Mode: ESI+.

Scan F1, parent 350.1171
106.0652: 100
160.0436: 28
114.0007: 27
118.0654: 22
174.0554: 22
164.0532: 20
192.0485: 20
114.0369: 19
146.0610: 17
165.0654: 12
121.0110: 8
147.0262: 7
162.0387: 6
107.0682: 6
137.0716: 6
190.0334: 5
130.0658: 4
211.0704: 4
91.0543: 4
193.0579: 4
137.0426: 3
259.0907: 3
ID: Neutral formula C16H19N3O4S ([M+H]+); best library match Ampicillin, SMILES CC1(C)SC2C(NC(=O)C(N)c3ccccc3)C(=O)N2C1C(=O)O. Compound class: Organoheterocyclic compounds > Lactams. Retention 1.8 min.
Assigned peaks: 91.0543 C7H7+ benzyl/tropylium; 106.0652 C7H8N+; 114.0007 C4H4NOS+; 114.0369 C5H8NS+; 118.0654 C8H8N+; 121.0110 C7H5S+; 137.0716 C7H9N2O+; 146.0610 C9H8NO+; 147.0262 C9H7S+; 160.0436 C6H10NO2S+; 164.0532 C9H10NS+; 165.0654 C8H9N2O2+; 174.0554 C10H8NO2+; 190.0334 C10H8NOS+; 192.0485 C10H10NOS+; 211.0704 C9H11N2O4+; 259.0907 C14H15N2OS+ (loss of C2H5NO3)

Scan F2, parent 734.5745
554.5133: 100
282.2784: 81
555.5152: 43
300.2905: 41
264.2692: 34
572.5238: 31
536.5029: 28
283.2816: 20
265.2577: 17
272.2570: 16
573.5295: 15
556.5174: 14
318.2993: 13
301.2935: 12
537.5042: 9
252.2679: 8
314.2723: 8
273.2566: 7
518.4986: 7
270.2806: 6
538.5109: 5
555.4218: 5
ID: C40H80NO10+; most likely C40H79NO10 as [M+H]+. No structure assigned. Likely class: Sphingolipids. Estimated probability 0.94. Retention 7.0 min.
Assigned peaks: 252.2679 C17H34N+; 264.2692 C18H34N+; 270.2806 C17H36NO+; 272.2570 C16H34NO2+; 273.2566 C20H33+; 282.2784 C18H36NO+; 300.2905 C18H38NO2+; 318.2993 C18H40NO3+; 536.5029 C34H66NO3+; 554.5133 C34H68NO4+; 572.5238 C34H70NO5+

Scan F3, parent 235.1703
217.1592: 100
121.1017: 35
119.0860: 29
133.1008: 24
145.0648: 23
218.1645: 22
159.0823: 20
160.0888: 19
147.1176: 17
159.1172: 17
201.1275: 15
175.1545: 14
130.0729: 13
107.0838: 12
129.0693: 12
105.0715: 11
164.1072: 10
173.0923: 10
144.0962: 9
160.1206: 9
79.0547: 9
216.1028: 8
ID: Ion formula C15H23O2+; adduct and structure open. Estimated probability 0.97. Retention 2.7 min.
Assigned peaks: 79.0547 C6H7+; 119.0860 C9H11+; 121.1017 C9H13+; 129.0693 C10H9+; 133.1008 C10H13+; 147.1176 C11H15+ (loss of C4H8O2); 159.1172 C12H15+ (loss of C3H8O2); 160.0888 C11H12O+•; 201.1275 C14H17O+ (loss of CH6O); 217.1592 C15H21O+ (loss of H2O)

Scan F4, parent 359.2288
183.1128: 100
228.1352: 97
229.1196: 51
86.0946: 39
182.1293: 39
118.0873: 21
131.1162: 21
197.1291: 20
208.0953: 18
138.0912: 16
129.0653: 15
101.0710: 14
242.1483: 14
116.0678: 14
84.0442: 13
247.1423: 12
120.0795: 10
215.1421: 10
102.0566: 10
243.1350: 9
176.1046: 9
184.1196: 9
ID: C16H31N4O5+; most likely C16H30N4O5 as [M+H]+. No structure assigned. Likely class: Carboxylic acids and derivatives. Estimated probability 0.95. Retention 1.8 min.
Assigned peaks: 84.0442 C4H6NO+; 101.0710 C4H9N2O+; 118.0873 C5H12NO2+; 129.0653 C5H9N2O2+; 138.0912 C8H12NO+; 182.1293 C9H16N3O+; 183.1128 C9H15N2O2+; 197.1291 C10H17N2O2+; 228.1352 C10H18N3O3+; 229.1196 C10H17N2O4+; 243.1350 C11H19N2O4+
Chance of each structure for C16H30N4O5 [M+H]+: Ile-Gln-Val, CCC(C)C(N)C(=O)NC(CCC(N)=O)C(=O)NC(C(=O)O)C(C)C 0.18; Leu-Gln-Val, CC(C)CC(N)C(=O)NC(CCC(N)=O)C(=O)NC(C(=O)O)C(C)C 0.09; not listed 0.73

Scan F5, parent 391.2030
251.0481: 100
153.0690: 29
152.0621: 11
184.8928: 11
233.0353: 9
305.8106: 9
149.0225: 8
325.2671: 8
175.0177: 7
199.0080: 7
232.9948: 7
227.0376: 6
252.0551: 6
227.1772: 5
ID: Level 3: C22H31O4P | [M+H]+ | Isodecyl diphenyl phosphate or isomer | C(C)(C)CCCCCCCOP(=O)(Oc1ccccc1)Oc1ccccc1. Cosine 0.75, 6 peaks. Retention 5.8 min.
Assigned peaks: 152.0621 C12H8+•; 153.0690 C12H9+; 233.0353 C12H10O3P+; 251.0481 C12H12O4P+

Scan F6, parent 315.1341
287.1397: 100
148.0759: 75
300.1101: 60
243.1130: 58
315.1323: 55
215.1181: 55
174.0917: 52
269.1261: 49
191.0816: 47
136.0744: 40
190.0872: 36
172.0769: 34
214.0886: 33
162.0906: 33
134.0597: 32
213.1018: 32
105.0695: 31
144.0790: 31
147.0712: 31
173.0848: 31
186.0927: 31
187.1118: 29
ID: C17H19N2O4+; most likely C17H18N2O4 as [M+H]+. No structure assigned. Estimated probability 0.77. Retention 2.5 min.
Assigned peaks: 105.0695 C8H9+; 134.0597 C8H8NO+; 148.0759 C9H10NO+; 162.0906 C10H12NO+; 172.0769 C11H10NO+; 173.0848 C11H11NO+•; 174.0917 C11H12NO+; 186.0927 C12H12NO+; 187.1118 C13H15O+; 190.0872 C11H12NO2+; 191.0816 C10H11N2O2+; 213.1018 C13H13N2O+; 215.1181 C13H15N2O+; 243.1130 C14H15N2O2+ (loss of C3H4O2); 287.1397 C16H19N2O3+ (loss of CO); 300.1101 C16H16N2O4+•; 315.1323 precursor

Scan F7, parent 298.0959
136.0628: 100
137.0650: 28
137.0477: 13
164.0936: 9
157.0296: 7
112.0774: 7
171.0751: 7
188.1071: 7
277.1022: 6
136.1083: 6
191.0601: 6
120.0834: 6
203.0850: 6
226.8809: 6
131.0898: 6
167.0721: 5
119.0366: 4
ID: C11H16N5O3S+; most likely C11H15N5O3S as [M+H]+. No structure assigned. Estimated probability 0.92. Retention 1.4 min.
Assigned peaks: 136.0628 C5H6N5+; 137.0477 C7H7NO2+•; 164.0936 C7H10N5+; 191.0601 C5H11N4O2S+; 203.0850 C8H15N2O2S+ (loss of C3HN3O)
Chance of each structure for C11H15N5O3S [M+H]+: 5'-methylthioadenosine, CSCC1OC(n2cnc3c(N)ncnc32)C(O)C1O 0.26; CC1(n2cnc3c(N)ncnc32)OC(CO)C(O)C1S 0.03; not listed 0.71

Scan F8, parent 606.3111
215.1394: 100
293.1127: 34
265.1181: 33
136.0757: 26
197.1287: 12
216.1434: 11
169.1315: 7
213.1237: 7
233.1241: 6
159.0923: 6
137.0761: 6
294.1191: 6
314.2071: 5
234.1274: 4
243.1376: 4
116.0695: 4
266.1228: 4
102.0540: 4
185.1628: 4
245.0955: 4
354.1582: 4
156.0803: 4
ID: C29H44N5O9+; most likely C29H43N5O9 as [M+H]+. No structure assigned. Estimated probability 0.96. Retention 2.0 min.
Assigned peaks: 136.0757 C8H10NO+; 159.0923 C10H11N2+; 197.1287 C10H17N2O2+; 213.1237 C10H17N2O3+; 215.1394 C10H19N2O3+; 233.1241 C8H17N4O4+; 234.1274 C17H16N+; 243.1376 C16H19O2+; 265.1181 C13H17N2O4+; 293.1127 C14H17N2O5+; 314.2071 C15H28N3O4+
Chance of each structure for C29H43N5O9 [M+H]+: CC(C)C(NC(=O)C1CCCN1C(=O)C(NC(=O)C(CCC(=O)O)NC(=O)C(N)Cc1ccc(O)cc1)C(C)C)C(=O)O (in silico) 0.17; not listed 0.83

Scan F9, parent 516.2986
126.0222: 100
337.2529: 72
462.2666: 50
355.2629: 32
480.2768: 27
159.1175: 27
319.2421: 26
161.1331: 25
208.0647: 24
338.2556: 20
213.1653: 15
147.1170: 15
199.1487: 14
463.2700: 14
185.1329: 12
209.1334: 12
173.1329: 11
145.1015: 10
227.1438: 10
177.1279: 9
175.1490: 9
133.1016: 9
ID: Ion formula C26H46NO7S+; adduct and structure open. Likely class: Steroids and steroid derivatives. Estimated probability 1.00. Retention 2.1 min.
Assigned peaks: 126.0222 C2H8NO3S+; 133.1016 C10H13+; 145.1015 C11H13+; 147.1170 C11H15+; 159.1175 C12H15+; 161.1331 C12H17+; 173.1329 C13H17+; 175.1490 C13H19+; 177.1279 C12H17O+; 185.1329 C14H17+; 199.1487 C15H19+; 208.0647 C7H14NO4S+; 209.1334 C16H17+; 213.1653 C16H21+; 227.1438 C16H19O+; 319.2421 C24H31+; 337.2529 C24H33O+; 355.2629 C24H35O2+; 462.2666 C26H40NO4S+ (loss of 3 H2O); 480.2768 C26H42NO5S+ (loss of 2 H2O)

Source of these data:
Source: Mus musculus
Mass spectrometer: impact
Material: feces
Genotype: ApoE knockout
Data set: ApoE-Knockout Mice Hypoxia Antibiotics
Keywords: Fecal, Mouse, Hypoxia
Repository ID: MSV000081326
